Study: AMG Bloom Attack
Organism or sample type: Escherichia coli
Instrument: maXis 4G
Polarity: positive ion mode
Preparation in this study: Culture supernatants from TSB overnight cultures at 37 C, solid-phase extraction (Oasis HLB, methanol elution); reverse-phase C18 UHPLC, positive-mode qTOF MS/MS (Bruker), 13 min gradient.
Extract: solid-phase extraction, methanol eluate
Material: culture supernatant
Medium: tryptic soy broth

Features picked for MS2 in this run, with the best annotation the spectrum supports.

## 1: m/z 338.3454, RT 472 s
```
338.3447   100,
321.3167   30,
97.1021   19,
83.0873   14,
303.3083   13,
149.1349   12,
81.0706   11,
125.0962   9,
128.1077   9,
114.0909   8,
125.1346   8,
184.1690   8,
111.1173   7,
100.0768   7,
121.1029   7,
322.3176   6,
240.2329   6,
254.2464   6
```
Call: Likely formula C22H43NO ([M+H]+, ion C22H44NO+). Estimated probability 0.95.
Peak assignments: m/z 81.0706 C6H9+; m/z 97.1021 C7H13+; m/z 100.0768 C5H10NO+; m/z 111.1173 C8H15+; m/z 114.0909 C6H12NO+; m/z 125.0962 C8H13O+; m/z 128.1077 C7H14NO+; m/z 184.1690 C11H22NO+; m/z 240.2329 C15H30NO+ loss of C7H14; m/z 254.2464 C16H32NO+ loss of C6H12; m/z 321.3167 C22H41O+ loss of NH3; m/z 338.3447 C22H44NO+ (precursor)

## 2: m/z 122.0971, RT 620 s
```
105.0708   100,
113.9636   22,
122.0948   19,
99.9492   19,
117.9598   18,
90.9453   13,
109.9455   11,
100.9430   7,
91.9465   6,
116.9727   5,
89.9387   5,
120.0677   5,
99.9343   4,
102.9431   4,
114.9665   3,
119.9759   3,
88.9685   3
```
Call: Ion formula C8H12N+; adduct and structure open. Estimated probability 0.98.
Peak assignments: m/z 105.0708 C8H9+ loss of NH3; m/z 122.0948 C8H12N+ (precursor)

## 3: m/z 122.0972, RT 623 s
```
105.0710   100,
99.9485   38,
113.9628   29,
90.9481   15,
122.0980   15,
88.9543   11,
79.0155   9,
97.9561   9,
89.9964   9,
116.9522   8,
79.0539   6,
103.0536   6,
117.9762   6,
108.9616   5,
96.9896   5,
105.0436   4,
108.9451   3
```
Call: Ion formula C8H12N+; adduct and structure open. Estimated probability 0.98.
Peak assignments: m/z 79.0539 C6H7+ loss of C2H5N; m/z 105.0710 C8H9+ loss of NH3

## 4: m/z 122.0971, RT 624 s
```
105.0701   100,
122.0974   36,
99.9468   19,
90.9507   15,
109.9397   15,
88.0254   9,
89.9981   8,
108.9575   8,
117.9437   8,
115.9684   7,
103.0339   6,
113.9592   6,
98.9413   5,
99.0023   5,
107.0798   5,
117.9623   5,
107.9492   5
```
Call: Ion formula C8H12N+; adduct and structure open. Estimated probability 1.00.
Peak assignments: m/z 105.0701 C8H9+ loss of NH3; m/z 122.0974 C8H12N+ (precursor)

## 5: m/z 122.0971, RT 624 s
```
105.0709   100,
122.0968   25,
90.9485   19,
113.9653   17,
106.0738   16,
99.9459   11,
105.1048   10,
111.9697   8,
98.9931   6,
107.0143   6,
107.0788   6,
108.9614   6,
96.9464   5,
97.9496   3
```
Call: Ion formula C8H12N+; adduct and structure open. Estimated probability 0.98.
Peak assignments: m/z 105.0709 C8H9+ loss of NH3; m/z 122.0968 C8H12N+ (precursor)

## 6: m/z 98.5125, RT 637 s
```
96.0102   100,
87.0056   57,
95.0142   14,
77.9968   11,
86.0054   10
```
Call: No annotation.

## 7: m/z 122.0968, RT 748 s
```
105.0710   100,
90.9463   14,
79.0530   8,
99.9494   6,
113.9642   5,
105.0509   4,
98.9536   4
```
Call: Ion formula C8H12N+; adduct and structure open. Estimated probability 1.00.
Peak assignments: m/z 79.0530 C6H7+ loss of C2H5N; m/z 105.0710 C8H9+ loss of NH3

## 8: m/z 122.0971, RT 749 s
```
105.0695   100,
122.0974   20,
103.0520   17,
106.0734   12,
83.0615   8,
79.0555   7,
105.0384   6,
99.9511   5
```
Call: Ion formula C8H12N+; adduct and structure open. Estimated probability 1.00.
Peak assignments: m/z 79.0555 C6H7+ loss of C2H5N; m/z 105.0695 C8H9+ loss of NH3; m/z 122.0974 C8H12N+ (precursor)

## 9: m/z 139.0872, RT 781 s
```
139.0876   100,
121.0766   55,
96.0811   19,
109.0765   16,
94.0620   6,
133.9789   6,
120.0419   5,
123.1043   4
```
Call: Likely formula C7H10N2O ([M+H]+, ion C7H11N2O+). Estimated probability 0.93.
Peak assignments: m/z 96.0811 C6H10N+ loss of HNCO; m/z 109.0765 C6H9N2+ loss of CH2O; m/z 121.0766 C7H9N2+ loss of H2O; m/z 139.0876 C7H11N2O+ (precursor)
Chance of each structure for C7H10N2O [M+H]+: 0.20 3-cyclopropyl-4,5-dihydro-1H-pyrazole-5-carbaldehyde, O=CC1CC(C2CC2)=NN1; 0.11 3-(2-methyl-1H-imidazol-5-yl)prop-2-en-1-ol, Cc1ncc(C=CCO)[nH]1; 0.11 (5-ethenyl-1-methylimidazol-2-yl)methanol, C=Cc1cnc(CO)n1C; 0.07 (4-amino-5-methyl-3-pyridinyl)methanol, Cc1cncc(CO)c1N; 0.51 something else

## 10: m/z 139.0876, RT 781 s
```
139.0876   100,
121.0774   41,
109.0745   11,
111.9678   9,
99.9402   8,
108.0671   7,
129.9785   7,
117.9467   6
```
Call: Ion formula C7H11N2O+; adduct and structure open. Estimated probability 1.00.
Peak assignments: m/z 109.0745 C6H9N2+ loss of CH2O; m/z 121.0774 C7H9N2+ loss of H2O; m/z 139.0876 C7H11N2O+ (precursor)
